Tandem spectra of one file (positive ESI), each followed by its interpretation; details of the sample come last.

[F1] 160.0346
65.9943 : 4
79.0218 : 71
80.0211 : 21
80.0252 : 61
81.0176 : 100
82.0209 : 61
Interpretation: Unassigned. Observed at 61 s.

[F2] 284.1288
118.0650 : 5 (C8H8N+)
146.0602 : 13 (C9H8NO+)
176.0708 : 3 (C10H10NO2+)
178.0865 : 17 (C10H12NO2+)
195.0806 : 9 (C14H11O+)
207.0804 : 18 (C15H11O+)
217.0647 : 4 (C16H9O+)
223.0753 : 16 (C15H11O2+)
235.0755 : 55 (C16H11O2+)
252.0785 : 4
255.1021 : 10 (C16H15O3+)
266.1176 : 8 (C17H16NO2+)
267.1017 : 49 (C17H15O3+)
284.1283 : 100 (precursor)
Interpretation: Ion formula C17H18NO3+; adduct and structure open. Observed at 61 s.

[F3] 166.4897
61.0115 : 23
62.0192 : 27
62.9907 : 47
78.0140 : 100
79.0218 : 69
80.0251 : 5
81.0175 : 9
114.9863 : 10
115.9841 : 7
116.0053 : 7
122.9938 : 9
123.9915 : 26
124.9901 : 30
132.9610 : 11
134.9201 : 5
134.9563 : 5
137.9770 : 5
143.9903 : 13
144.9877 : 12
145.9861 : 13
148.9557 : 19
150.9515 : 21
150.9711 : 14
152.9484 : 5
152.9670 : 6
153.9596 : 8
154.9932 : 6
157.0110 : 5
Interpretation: Not annotated. Observed at 61 s.

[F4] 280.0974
220.0755 : 5 (C15H10NO+)
221.0843 : 1
232.0760 : 1 (C16H10NO+)
233.0831 : 1
236.0708 : 5 (C15H10NO2+)
237.0782 : 4
248.0708 : 17 (C16H10NO2+)
249.0791 : 3
252.1013 : 4 (C16H14NO2+)
261.0785 : 1
262.0863 : 1 (C17H12NO2+)
263.0941 : 14
264.0659 : 5 (C16H10NO3+)
265.0734 : 11
280.0970 : 100 (precursor)
Interpretation: Ion formula C17H14NO3+; adduct and structure open. Observed at 62 s.

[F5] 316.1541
54.9152 : 4
62.9394 : 3
81.1034 : 3
92.9777 : 3
150.9498 : 4
195.0809 : 5 (C14H11O+)
207.0802 : 27 (C15H11O+)
228.1016 : 6 (C14H14NO2+)
235.0753 : 37 (C16H11O2+)
237.0911 : 16 (C16H13O2+)
241.0865 : 11 (C15H13O3+)
252.1019 : 7 (C16H14NO2+)
255.1018 : 6 (C16H15O3+)
267.1018 : 41 (C17H15O3+)
284.1282 : 24 (C17H18NO3+)
299.1272 : 17 (C18H19O4+)
316.1546 : 100 (precursor)
Interpretation: C18H22NO4+; most likely C18H21NO4 as [M+H]+. No structure assigned. Observed at 63 s.
Ranked candidates for C18H21NO4 [M+H]+: COc1ccc2c(c1O)C13CCNC(C2)C1=CC(OC)C(=O)C3, p=0.10; not listed, p=0.90

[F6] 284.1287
118.0651 : 7 (C8H8N+)
146.0602 : 15 (C9H8NO+)
176.0711 : 3 (C10H10NO2+)
178.0868 : 19 (C10H12NO2+)
179.0856 : 4 (C14H11+)
195.0809 : 9 (C14H11O+)
207.0806 : 21 (C15H11O+)
223.0756 : 17 (C15H11O2+)
235.0755 : 58 (C16H11O2+)
252.0786 : 3
255.1016 : 15 (C16H15O3+)
266.1177 : 3 (C17H16NO2+)
267.1016 : 47 (C17H15O3+)
284.1283 : 100 (precursor)
Interpretation: Ion formula C17H18NO3+; adduct and structure open. Observed at 64 s.

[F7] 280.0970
118.1077 : 1
206.7948 : 1
220.0761 : 6 (C15H10NO+)
232.0755 : 1 (C16H10NO+)
236.0719 : 5 (C15H10NO2+)
237.0789 : 3
238.0872 : 1 (C15H12NO2+)
248.0710 : 15 (C16H10NO2+)
249.0782 : 2
252.1016 : 4 (C16H14NO2+)
263.0945 : 12
264.0658 : 5 (C16H10NO3+)
265.0737 : 12
280.0971 : 100 (precursor)
Interpretation: C17H14NO3+; most likely C17H13NO3 as [M+H]+. No structure assigned. Observed at 65 s.

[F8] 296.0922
190.9681 : 2
191.9756 : 1
208.0759 : 2 (C14H10NO+)
218.9126 : 1
219.0679 : 3
232.0760 : 4 (C16H10NO+)
233.0842 : 1
236.0704 : 10 (C15H10NO2+)
247.0630 : 11
248.0706 : 10 (C16H10NO2+)
250.0863 : 2 (C16H12NO2+)
251.0935 : 6
253.0732 : 2
260.0709 : 3 (C17H10NO2+)
262.0863 : 20
263.0583 : 2
264.0657 : 18 (C16H10NO3+)
268.0959 : 1 (C16H14NO3+)
278.0813 : 27 (C17H12NO3+)
279.0888 : 21
281.0676 : 1
296.0918 : 100 (precursor)
Interpretation: Ion formula C17H14NO4+; adduct and structure open. Observed at 65 s.

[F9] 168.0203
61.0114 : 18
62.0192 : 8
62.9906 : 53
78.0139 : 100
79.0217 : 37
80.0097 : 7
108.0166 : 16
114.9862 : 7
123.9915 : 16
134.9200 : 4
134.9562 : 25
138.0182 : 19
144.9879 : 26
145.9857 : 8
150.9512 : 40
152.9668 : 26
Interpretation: Not annotated. Observed at 66 s.

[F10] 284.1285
118.0651 : 7 (C8H8N+)
146.0601 : 14 (C9H8NO+)
147.0679 : 2
167.0859 : 3 (C13H11+)
176.0707 : 4 (C10H10NO2+)
178.0865 : 18 (C10H12NO2+)
179.0857 : 2 (C14H11+)
195.0804 : 9 (C14H11O+)
207.0806 : 17 (C15H11O+)
217.0653 : 2 (C16H9O+)
223.0754 : 17 (C15H11O2+)
235.0753 : 44 (C16H11O2+)
252.0781 : 3
255.1013 : 12 (C16H15O3+)
266.1163 : 2 (C17H16NO2+)
267.1013 : 38 (C17H15O3+)
284.1281 : 100 (precursor)
Interpretation: Ion formula C17H18NO3+; adduct and structure open. Observed at 66 s.

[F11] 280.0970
60.0766 : 1
220.0752 : 6 (C15H10NO+)
221.0844 : 2
236.0704 : 5 (C15H10NO2+)
237.0777 : 5
248.0702 : 19 (C16H10NO2+)
249.0779 : 3
252.1020 : 8 (C16H14NO2+)
263.0935 : 15
264.0661 : 4 (C16H10NO3+)
265.0736 : 12
280.0965 : 100 (precursor)
Interpretation: C17H14NO3+; most likely C17H13NO3 as [M+H]+. No structure assigned. Observed at 67 s.

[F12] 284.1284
107.0492 : 2 (C7H7O+)
118.0649 : 6 (C8H8N+)
146.0598 : 15 (C9H8NO+)
167.0848 : 2 (C13H11+)
176.0704 : 3 (C10H10NO2+)
178.0863 : 21 (C10H12NO2+)
179.0850 : 2 (C14H11+)
195.0801 : 10 (C14H11O+)
207.0802 : 15 (C15H11O+)
217.0641 : 2 (C16H9O+)
223.0750 : 17 (C15H11O2+)
224.0827 : 1
235.0749 : 35 (C16H11O2+)
239.1064 : 2 (C16H15O2+)
241.0853 : 2 (C15H13O3+)
252.0775 : 2
255.1011 : 12 (C16H15O3+)
267.1012 : 26 (C17H15O3+)
284.1277 : 100 (precursor)
Interpretation: Ion formula C17H18NO3+; adduct and structure open. Observed at 69 s.

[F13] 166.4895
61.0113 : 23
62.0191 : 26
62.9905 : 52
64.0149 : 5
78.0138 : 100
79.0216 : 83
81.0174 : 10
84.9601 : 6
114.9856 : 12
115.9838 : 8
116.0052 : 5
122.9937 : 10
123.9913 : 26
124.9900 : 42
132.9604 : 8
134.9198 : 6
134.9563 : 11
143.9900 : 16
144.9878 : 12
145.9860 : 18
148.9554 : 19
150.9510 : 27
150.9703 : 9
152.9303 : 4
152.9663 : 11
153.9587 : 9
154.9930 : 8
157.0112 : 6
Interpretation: Unknown. Observed at 69 s.

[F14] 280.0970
220.0752 : 5 (C15H10NO+)
236.0698 : 4 (C15H10NO2+)
237.0779 : 5
246.3096 : 2
248.0703 : 18 (C16H10NO2+)
249.0770 : 2
252.1015 : 8 (C16H14NO2+)
263.0940 : 13
264.0659 : 5 (C16H10NO3+)
265.0730 : 10
280.0962 : 100 (precursor)
Interpretation: C17H14NO3+; most likely C17H13NO3 as [M+H]+. No structure assigned. Observed at 70 s.

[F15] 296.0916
129.9127 : 2
190.9673 : 4
208.0752 : 3 (C14H10NO+)
219.0665 : 3 (C12H11O4+)
232.0751 : 4 (C16H10NO+)
235.9648 : 2
236.0706 : 8 (C15H10NO2+)
236.9836 : 2
247.0626 : 14
248.0703 : 11 (C16H10NO2+)
251.0926 : 4
260.0710 : 4 (C17H10NO2+)
262.0853 : 18
264.0659 : 19 (C16H10NO3+)
268.0971 : 2 (C16H14NO3+)
278.0807 : 31 (C17H12NO3+)
279.0887 : 21
296.0913 : 100 (precursor)
Interpretation: Ion formula C17H14NO4+; adduct and structure open. Observed at 71 s.

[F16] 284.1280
79.0215 : 2
118.0651 : 7 (C8H8N+)
146.0599 : 18 (C9H8NO+)
176.0704 : 4 (C10H10NO2+)
178.0863 : 22 (C10H12NO2+)
179.0852 : 2 (C14H11+)
181.0641 : 2 (C13H9O+)
189.0699 : 2 (C15H9+)
195.0804 : 10 (C14H11O+)
207.0800 : 14 (C15H11O+)
209.0604 : 2 (C14H9O2+)
217.0642 : 2 (C16H9O+)
223.0752 : 20 (C15H11O2+)
235.0753 : 36 (C16H11O2+)
239.1071 : 1 (C16H15O2+)
241.0849 : 2 (C15H13O3+)
252.0775 : 3
252.1012 : 2 (C16H14NO2+)
255.1016 : 12 (C16H15O3+)
267.1009 : 25 (C17H15O3+)
284.1277 : 100 (precursor)
Interpretation: Ion formula C17H18NO3+; adduct and structure open. Observed at 71 s.

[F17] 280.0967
92.0121 : 3
167.9998 : 3
201.2052 : 3
220.0766 : 7 (C15H10NO+)
237.0781 : 5
248.0702 : 19 (C16H10NO2+)
249.0769 : 5
252.1011 : 14 (C16H14NO2+)
263.0944 : 14
264.0640 : 4 (C16H10NO3+)
265.0734 : 9
280.0967 : 100 (precursor)
Interpretation: C17H14NO3+; most likely C17H13NO3 as [M+H]+. No structure assigned. Observed at 72 s.

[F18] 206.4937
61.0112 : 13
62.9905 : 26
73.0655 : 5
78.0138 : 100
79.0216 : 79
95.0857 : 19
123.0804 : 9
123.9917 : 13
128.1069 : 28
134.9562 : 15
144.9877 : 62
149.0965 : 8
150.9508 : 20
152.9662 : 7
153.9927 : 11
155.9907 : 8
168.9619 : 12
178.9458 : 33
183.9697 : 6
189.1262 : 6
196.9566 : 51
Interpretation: Unknown. Observed at 72 s.

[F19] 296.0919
61.0114 : 5
61.0357 : 3
61.9747 : 4
92.0051 : 4
183.8343 : 4
186.1000 : 4
190.9670 : 5
218.9120 : 5
235.9645 : 6
236.0706 : 9 (C15H10NO2+)
247.0629 : 9
248.0713 : 7 (C16H10NO2+)
257.7914 : 4
262.0864 : 13
264.0661 : 14 (C16H10NO3+)
277.0015 : 4
278.0807 : 23 (C17H12NO3+)
279.0878 : 21
296.0917 : 100 (precursor)
Interpretation: C17H14NO4+; most likely C17H13NO4 as [M+H]+. No structure assigned. Observed at 73 s.

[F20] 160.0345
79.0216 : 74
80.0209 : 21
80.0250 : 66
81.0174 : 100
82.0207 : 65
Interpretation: No annotation. Observed at 73 s.

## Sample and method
MS platform: LTQ Orbitrap
Preparation in this study: Pure compounds analysed on an LTQ Orbitrap in positive ionisation mode.
Study design: A library of pure natural compounds isolated from plants by a company, run as standards for MS/MS spectral reference. No biological comparison is designed.
Sample: run type: standard; material: pure plant-derived natural compound; method: LTQ Orbitrap, positive mode
Data set: MSMS-Chooser-[PF021361-STds]
